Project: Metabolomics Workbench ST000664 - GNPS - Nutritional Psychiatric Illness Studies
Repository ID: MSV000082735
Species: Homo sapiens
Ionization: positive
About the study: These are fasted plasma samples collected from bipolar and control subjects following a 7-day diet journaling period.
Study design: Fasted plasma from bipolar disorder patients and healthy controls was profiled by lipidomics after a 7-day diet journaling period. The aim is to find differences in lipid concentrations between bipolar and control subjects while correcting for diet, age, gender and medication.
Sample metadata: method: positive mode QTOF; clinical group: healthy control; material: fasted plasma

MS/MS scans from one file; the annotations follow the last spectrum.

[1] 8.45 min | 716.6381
strong (>30%): 681.599 [C42H81O6+ loss of H2O + NH3]
medium (5-30%): 716.635 [C42H86NO7+ (precursor)] 341.304 [C21H41O3+] 415.341 [C24H47O5+] 699.610 [C42H83O7+ loss of NH3] 607.563 [C39H75O4+]
weak (<5%): 267.269 397.330
[2] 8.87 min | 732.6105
strong (>30%): 647.557 732.609 [C45H82NO6+ (precursor)] 573.488 [C37H65O4+]
medium (5-30%): 670.536 184.073 650.565 [C44H74O3+•] 459.346 [C29H47O4+] 435.344 461.359 521.457 [C33H61O4+] 715.601 437.356
weak (<5%): 649.564 547.474 411.346 437.374 697.600 261.220 330.243 329.243 545.466 601.525 107.967 715.502
[3] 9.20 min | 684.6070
strong (>30%): 684.615 [C41H82NO6+ (precursor)] 411.346 [C25H47O4+]
medium (5-30%): 551.501 [C35H67O4+] 439.376 [C27H51O4+] 467.408 [C29H55O4+] 383.315 [C23H43O4+] 523.470 [C33H63O4+] 495.440 [C31H59O4+] 59.063
weak (<5%): 607.554 607.584 649.596 211.209 60.065

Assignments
1 (716.6381): The ion is C42H86NO7+. Class: Glycerolipids. Confidence 0.99.
2 (732.6105): Lipid: TG 42:4 (C45H78O6, [M+NH4]+).
3 (684.6070): Likely formula C41H78O6 ([M+NH4]+, ion C41H82NO6+). Class: Glycerolipids.
